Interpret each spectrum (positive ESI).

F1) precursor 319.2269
	319.228;100 precursor
	273.221;91 C19H29O+ loss of CH2O2
	301.215;85
	119.086;47 C9H11+
	147.117;43 C11H15+
	109.101;39 C8H13+
	95.086;37 C7H11+
	185.154;36 C11H21O2+
	255.211;36 C19H27+ loss of CH2O2 + H2O
	121.101;34 C9H13+
	145.101;29 C11H13+
	107.086;28 C8H11+
	133.101;28 C10H13+
	81.070;27 C6H9+
	93.070;24 C7H9+
	287.201;24 C19H27O2+ loss of CH4O
	123.117;24 C9H15+
	283.206;23 C20H27O+ loss of 2 H2O
	171.117;22 C13H15+
	259.206;22 C18H27O+ loss of C2H4O2
	259.169;22 C17H23O2+ loss of C3H8O
	159.117;21 C12H15+
	161.132;21 C12H17+
	241.195;20 C18H25+ loss of C2H6O3
	185.132;20 C14H17+
	134.109;20 C10H14+•
	83.086;20 C6H11+
	97.101;20 C7H13+
Assignment: Ion formula C20H31O3+; adduct and structure open. Retention 10.2 min.
Structure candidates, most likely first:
0.06 C=C1CCC2C(C)(C(=O)O)CCCC2(C)C1CCC(=CCO)CO as [M+H-H2O]+
0.04 7alpha-Hydroxykaur-16-en-19-oic acid, C=C1CC23CC1CCC2C1(C)CCCC(C)(C(=O)O)C1CC3O as [M+H]+
0.04 Steviol, C=C1CC23CCC4C(C)(C(=O)O)CCCC4(C)C2CCC1(O)C3 as [M+H]+
0.86 something else

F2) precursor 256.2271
	95.086;100 C7H11+
	97.101;73 C7H13+
	203.180;68 C15H23+ loss of 2 H2O + NH3
	81.070;64 C6H9+
	109.101;51 C8H13+
	83.086;49 C6H11+
	221.190;47 C15H25O+ loss of H2O + NH3
	121.101;40 C9H13+
	256.227;37 precursor
	111.117;33 C8H15+
	133.101;29 C10H13+
	147.117;29
	123.117;28 C9H15+
	139.112;25 C9H15O+
	119.086;16 C9H11+
	125.096;16 C8H13O+
	107.086;15 C8H11+
	161.133;15 C12H17+ loss of C3H13NO2
	93.070;15 C7H9+
	137.132;14 C10H17+
	165.128;14
	239.201;14 C15H27O2+ loss of NH3
	137.096;13 C9H13O+
	135.117;13 C10H15+
	151.112;13
	79.054;10 C6H7+
	179.179;9 C13H23+ loss of C2H7NO2
	105.070;8 C8H9+
Assignment: Ion formula C15H30NO2+; adduct and structure open. Retention 10.2 min.

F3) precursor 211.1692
	211.169;100 precursor
	95.086;68 C7H11+
	109.101;63 C8H13+
	127.075;52 C7H11O2+ loss of C6H12
	165.164;36 C12H21+ loss of CH2O2
	123.080;29 C8H11O+ loss of C5H12O
	123.117;29 C9H15+ loss of C4H8O2
	81.070;28 C6H9+
	83.086;25 C6H11+
	109.065;22 C7H9O+
	97.101;19 C7H13+
	141.091;14 C8H13O2+ loss of C5H10
	137.096;12 C9H13O+ loss of C4H10O
	85.065;11 C5H9O+
	85.101;10 C6H13+
	95.049;8 C6H7O+
	113.060;8 C6H9O2+ loss of C7H14
	149.060;7
	155.107;6 C9H15O2+ loss of C4H8
	111.117;5 C8H15+
	99.044;5 C5H7O2+
	99.081;4 C6H11O+
	79.055;4 C6H7+
	175.149;4 C13H19+ loss of 2 H2O
	179.086;4
	125.060;4 C7H9O2+ loss of C6H14
	83.049;4 C5H7O+
	151.112;4 C10H15O+ loss of C3H8O
Assignment: Ion formula C13H23O2+; adduct and structure open. Retention 10.2 min.

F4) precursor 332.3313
	332.331;100 precursor
	91.054;42 C7H7+
	240.269;28 C16H34N+ loss of C7H8
	95.086;2 C7H11+
	81.070;2
	109.101;1
	261.222;1
Assignment: Ion formula C23H42N+; adduct and structure open. Class: Benzene and substituted derivatives. Retention 10.1 min.

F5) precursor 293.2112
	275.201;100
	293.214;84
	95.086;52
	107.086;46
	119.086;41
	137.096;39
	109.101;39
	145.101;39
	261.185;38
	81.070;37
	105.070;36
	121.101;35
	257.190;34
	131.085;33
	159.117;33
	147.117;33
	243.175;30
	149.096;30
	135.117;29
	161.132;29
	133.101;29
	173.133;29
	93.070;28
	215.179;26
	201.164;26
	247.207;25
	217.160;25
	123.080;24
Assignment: Unknown. Retention 10.1 min.

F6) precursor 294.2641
	89.060;100
	151.097;87 C6H15O4+
	133.086;32
	277.238;31 C15H33O4+ loss of NH3
	85.101;19 C6H13+
	107.070;6 C4H11O3+
	93.070;5 C7H9+
	215.201;3
	168.138;2
Assignment: Ion C15H36NO4+, likely [M+NH4]+ of C15H32O4; structure open. Retention 10.1 min.
Structure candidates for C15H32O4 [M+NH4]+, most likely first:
0.45 2-[2-(2-nonoxyethoxy)ethoxy]ethanol, CCCCCCCCCOCCOCCOCCO
0.04 2-[2-[2-(7-methyloctoxy)ethoxy]ethoxy]ethanol, CC(C)CCCCCCOCCOCCOCCO
0.51 something else

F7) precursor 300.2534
	156.139;100 C9H18NO+
	127.112;91 C8H15O+
	109.101;59 C8H13+
	139.112;55 C9H15O+
	173.117;49 C9H17O3+
	172.133;44 C9H18NO2+
	283.227;34 C17H31O3+ loss of NH3
	155.107;32 C9H15O2+
	95.086;21 C7H11+
	265.216;18 C17H29O2+ loss of H2O + NH3
	81.070;17 C6H9+
	121.101;16 C9H13+
	300.258;14
	111.117;13 C8H15+
	97.101;13 C7H13+
	93.070;12 C7H9+
	174.149;12 C9H20NO2+
	251.164;9
	119.086;8 C9H11+
	137.096;8 C9H13O+
	85.065;8 C5H9O+
	123.117;7 C9H15+
	97.065;7 C6H9O+
	233.153;7
	83.086;7 C6H11+
	135.117;6 C10H15+
	89.060;6
	205.159;6 C14H21O+ loss of C3H13NO2
Assignment: Ion formula C17H34NO3+; adduct and structure open. Retention 10.1 min.

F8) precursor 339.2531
	113.060;100 C6H9O2+
	95.049;99 C6H7O+
	221.154;52 C14H21O2+
	239.164;23 C14H23O3+
	121.101;23 C9H13+
	203.143;15
	185.133;10 C14H17+
	145.101;7 C11H13+
	119.086;6 C9H11+
	109.101;6 C8H13+
	159.117;5 C12H15+
	161.133;5 C12H17+
	163.112;5 C11H15O+
	127.112;4
	147.080;4
	83.086;3
	85.065;3
	165.091;3
	143.086;3
	161.096;2
	258.230;2
	133.101;2
	175.148;2
Assignment: Ion C20H35O4+, likely [M+H]+ of C20H34O4; structure open. Retention 10.2 min.

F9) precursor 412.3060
	186.149;100 C10H20NO2+
	154.123;60 C9H16NO+
	394.296;41 C23H40NO4+ loss of H2O
	362.269;18 C22H36NO3+ loss of CH6O2
	109.101;8 C8H13+
	210.186;6 C13H24NO+
	180.175;5 C12H22N+
	226.180;5 C13H24NO2+
	95.086;5 C7H11+
	81.070;4 C6H9+
	119.086;4
	168.138;3
	93.070;3
	137.096;3
	412.309;3 precursor
	200.164;3
	107.086;3
	163.148;2
	121.101;2
	228.196;2
	245.174;2
Assignment: Ion C23H42NO5+, likely [M+H]+ of C23H41NO5; structure open. Retention 10.1 min.

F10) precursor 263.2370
	95.086;100 C7H11+
	81.070;82 C6H9+
	263.237;81 precursor
	245.190;76
	109.101;68 C8H13+
	121.101;48 C9H13+
	93.070;43 C7H9+
	133.101;42 C10H13+
	119.085;41 C9H11+
	135.117;41 C10H15+
	147.117;40 C11H15+
	185.132;38
	107.086;37 C8H11+
	227.179;36
	109.065;34 C7H9O+
	161.133;34 C12H17+
	246.144;33
	123.117;32 C9H15+
	111.080;31 C7H11O+
	245.154;31
	149.133;30 C11H17+
	245.226;30 C18H29+ loss of H2O
	159.118;30
	187.149;29
	205.159;27 C14H21O+ loss of C4H10
	175.149;27 C13H19+ loss of C5H12O
	145.101;26
	171.117;26
Assignment: Ion formula C18H31O+; adduct and structure open. Retention 10.2 min.

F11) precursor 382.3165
	89.060;100 C4H9O2+
	133.086;62 C6H13O3+
	365.290;36 C19H41O6+ loss of NH3
	239.149;33 C10H23O6+
	85.101;18 C6H13+
	177.112;12 C8H17O4+
	215.201;6
	151.097;5 C6H15O4+
	140.107;3
	195.122;3
	208.134;3
	259.227;3
	95.086;3
	350.269;3
	127.148;2
	158.118;2
	240.195;2
	96.081;2
	332.259;2
	107.070;2
	93.070;2
Assignment: Ion C19H44NO6+, likely [M+NH4]+ of C19H40O6; structure open. Class: Organooxygen compounds. Retention 10.1 min.
Structure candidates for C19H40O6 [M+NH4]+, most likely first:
0.30 3,6,9,12,15-Pentaoxatetracosan-1-ol, CCCCCCCCCOCCOCCOCCOCCOCCO
0.05 CC(C)CCCCCCOCCOCCOCCOCCOCCO
0.03 CCCCCC(C)CCOCCOCCOCCOCCOCCO
0.62 something else

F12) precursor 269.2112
	83.086;100 C6H11+
	123.117;44 C9H15+
	107.086;41 C8H11+
	127.112;39 C8H15O+
	109.101;38 C8H13+
	93.070;37 C7H9+
	85.065;35 C5H9O+
	113.060;34 C6H9O2+
	151.112;28 C10H15O+
	81.070;25 C6H9+
	95.086;23 C7H11+
	97.101;23 C7H13+
	121.101;22 C9H13+
	133.101;21 C10H13+
	209.097;19
	237.185;17 C15H25O2+ loss of CH4O
	95.049;16 C6H7O+
	169.122;16 C10H17O2+
	135.117;14 C10H15+
	131.070;14 C6H11O3+
	150.063;13
	149.133;13 C11H17+
	151.065;12
	109.065;11 C7H9O+
	251.201;11 C16H27O2+ loss of H2O
	137.097;11 C9H13O+
	195.138;11 C12H19O2+ loss of C4H10O
	237.148;11
Assignment: Ion formula C16H29O3+; adduct and structure open. Retention 10.1 min.

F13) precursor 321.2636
	89.060;100
	133.086;36
	195.123;22 C8H19O5+
	85.101;18 C6H13+
	321.262;12 precursor
	177.112;6
	107.070;6 C4H11O3+
	151.097;5 C6H15O4+
	95.086;2
	215.200;2
Assignment: Ion C17H37O5+, likely [M+H]+ of C17H36O5; structure open. Retention 10.1 min.
Structure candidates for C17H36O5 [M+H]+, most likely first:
0.49 2-[2-[2-(2-nonoxyethoxy)ethoxy]ethoxy]ethanol, CCCCCCCCCOCCOCCOCCOCCO
0.04 2-[2-[2-[2-(7-methyloctoxy)ethoxy]ethoxy]ethoxy]ethanol, CC(C)CCCCCCOCCOCCOCCOCCO
0.04 2-[2-[2-[2-(2-methyloctoxy)ethoxy]ethoxy]ethoxy]ethanol, CCCCCCC(C)COCCOCCOCCOCCO
0.04 2-[2-[2-[2-(3-methyloctoxy)ethoxy]ethoxy]ethoxy]ethanol, CCCCCC(C)CCOCCOCCOCCOCCO
0.03 2-[2-[2-[2-(6-methyloctoxy)ethoxy]ethoxy]ethoxy]ethanol, CCC(C)CCCCCOCCOCCOCCOCCO
0.36 something else

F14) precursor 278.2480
	81.070;100 C6H9+
	95.086;98 C7H11+
	261.221;93 C18H29O+ loss of NH3
	243.211;61 C18H27+ loss of H2O + NH3
	109.101;57 C8H13+
	278.248;41 precursor
	121.101;38 C9H13+
	135.117;34 C10H15+
	93.070;33 C7H9+
	123.117;31 C9H15+
	107.086;31 C8H11+
	163.148;30 C12H19+
	149.133;29 C11H17+
	173.132;26
	145.101;21 C11H13+
	137.133;20 C10H17+
	79.054;20 C6H7+
	177.164;19 C13H21+
	147.117;18 C11H15+
	159.117;17
	187.148;17
	131.086;17 C10H11+
	133.101;17 C10H13+
	161.133;17 C12H17+
	119.086;13 C9H11+
	105.070;13 C8H9+
	233.226;12 C17H29+ loss of CH3NO
	83.086;12 C6H11+
Assignment: Ion formula C18H32NO+; adduct and structure open. Retention 10.4 min.

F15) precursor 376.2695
	111.044;100 C6H7O2+
	161.081;69 C7H13O4+
	143.070;67 C7H11O3+
	129.055;58 C6H9O3+
	115.075;42 C6H11O2+
	101.060;23 C5H9O2+
	181.159;21 C12H21O+
	163.148;19 C12H19+
	147.065;16 C6H11O4+
	83.049;16 C5H7O+
	213.185;13 C13H25O2+
	97.065;11 C6H9O+
	309.206;10 C18H29O4+ loss of CH9NO2
	199.169;10 C12H23O2+
	359.243;9 C19H35O6+ loss of NH3
	327.217;8 C18H31O5+ loss of CH7NO
	156.102;6 C8H14NO2+
	341.233;5 C19H33O5+ loss of H2O + NH3
	81.070;5 C6H9+
	107.086;4 C8H11+
	83.086;4
	121.101;3
	97.101;3
	95.086;3
	231.196;3
	111.080;2
Assignment: Ion formula C19H38NO6+; adduct and structure open. Retention 10.3 min.

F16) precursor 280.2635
	95.086;100 C7H11+
	81.070;95 C6H9+
	109.101;68 C8H13+
	245.226;62 C18H29+ loss of H2O + NH3
	263.237;60 C18H31O+ loss of NH3
	83.086;45 C6H11+
	280.263;41 precursor
	133.101;39 C10H13+
	97.101;37 C7H13+
	123.117;33 C9H15+
	121.101;28 C9H13+
	147.117;27 C11H15+
	119.086;25 C9H11+
	135.117;25 C10H15+
	93.070;24 C7H9+
	161.133;23
	107.086;22 C8H11+
	149.133;18 C11H17+
	114.091;18 C6H12NO+
	105.070;17 C8H9+
	163.148;16 C12H19+
	175.148;16
	100.076;16 C5H10NO+
	137.132;14 C10H17+
	91.054;14 C7H7+
	79.054;13 C6H7+
	97.065;13 C6H9O+
	165.164;12 C12H21+
Assignment: Ion formula C18H34NO+; adduct and structure open. Retention 10.2 min.

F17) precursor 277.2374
	89.060;100
	151.097;30 C6H15O4+
	85.101;22 C6H13+
	133.086;21
	107.070;5 C4H11O3+
Assignment: Ion formula C15H33O4+; adduct and structure open. Class: Organooxygen compounds. Retention 10.1 min.

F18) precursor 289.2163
	289.216;100 precursor
	271.206;46 C19H27O+ loss of H2O
	85.065;37 C5H9O+
	145.101;25 C11H13+
	159.117;24 C12H15+
	95.086;24 C7H11+
	109.101;21 C8H13+
	257.190;20 C18H25O+ loss of CH4O
	271.170;20
	121.101;20 C9H13+
	135.081;19 C9H11O+
	81.070;18 C6H9+
	229.160;18 C16H21O+ loss of C3H8O
	147.117;18 C11H15+
	119.086;17 C9H11+
	133.101;17 C10H13+
	97.065;16 C6H9O+
	215.144;16 C15H19O+ loss of C4H10O
	243.212;16 C18H27+ loss of CH2O2
	107.086;15 C8H11+
	93.070;14 C7H9+
	253.195;14 C19H25+ loss of 2 H2O
	173.133;13 C13H17+
	135.117;13 C10H15+
	105.070;12 C8H9+
	157.101;12 C12H13+
	211.148;11 C16H19+ loss of C3H10O2
	161.133;11 C12H17+
Assignment: Ion formula C19H29O2+; adduct and structure open. Retention 10.2 min.

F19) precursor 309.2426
	163.112;100 C11H15O+
	145.101;43 C11H13+
	161.133;24 C12H17+
	133.101;21 C10H13+
	119.086;21 C9H11+
	121.101;16 C9H13+
	259.206;14 C18H27O+ loss of CH6O2
	93.070;14 C7H9+
	107.086;13 C8H11+
	85.065;13 C5H9O+
	105.070;13 C8H9+
	151.097;12
	109.101;12 C8H13+
	95.086;11 C7H11+
	135.117;11 C10H15+
	291.232;11 C19H31O2+ loss of H2O
	173.133;10
	81.070;10 C6H9+
	89.060;9
	147.117;9 C11H15+
	309.244;9 precursor
	277.182;9
	201.164;8
	123.117;8 C9H15+
	152.100;8
	151.112;7 C10H15O+
	191.144;7 C13H19O+
	277.213;7
Assignment: Ion formula C19H33O3+; adduct and structure open. Retention 10.3 min.

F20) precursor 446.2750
	429.249;100 C22H37O8+ loss of NH3
	215.128;52 C11H19O4+
	111.044;18 C6H7O2+
	129.055;17 C6H9O3+
	147.065;9 C6H11O4+
	101.060;8 C5H9O2+
	197.117;5 C11H17O3+
	301.202;5 C16H29O5+
	179.107;4 C11H15O2+
	283.191;3
	83.049;3
	318.240;3
Assignment: Ion formula C22H40NO8+; adduct and structure open. Retention 10.3 min.

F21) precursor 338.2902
	89.060;100
	321.264;50 C17H37O5+ loss of NH3
	133.086;43
	195.123;38 C8H19O5+
	85.101;19 C6H13+
	177.112;10
	151.097;6 C6H15O4+
	107.070;6 C4H11O3+
	215.201;5
Assignment: Ion C17H40NO5+, likely [M+NH4]+ of C17H36O5; structure open. Retention 10.1 min.
Structure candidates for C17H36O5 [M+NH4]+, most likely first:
0.34 2-[2-[2-(2-nonoxyethoxy)ethoxy]ethoxy]ethanol, CCCCCCCCCOCCOCCOCCOCCO
0.06 2-[2-[2-[2-(7-methyloctoxy)ethoxy]ethoxy]ethoxy]ethanol, CC(C)CCCCCCOCCOCCOCCOCCO
0.60 something else

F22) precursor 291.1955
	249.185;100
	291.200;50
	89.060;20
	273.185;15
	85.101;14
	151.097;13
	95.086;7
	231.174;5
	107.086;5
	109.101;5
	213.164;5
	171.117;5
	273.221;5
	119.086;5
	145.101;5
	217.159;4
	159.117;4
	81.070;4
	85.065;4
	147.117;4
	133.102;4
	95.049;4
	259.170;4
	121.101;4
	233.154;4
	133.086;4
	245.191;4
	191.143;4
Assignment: Unassigned. Retention 10.2 min.

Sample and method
Source given for the study: environmental samples
Mass spectrometer: Q Exactive
Study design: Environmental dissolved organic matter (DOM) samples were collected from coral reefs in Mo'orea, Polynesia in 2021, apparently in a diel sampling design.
Setting: coral reef
Material: reef water dissolved organic matter
Dataset: Moorea2021 Diel PearlJam Recharge
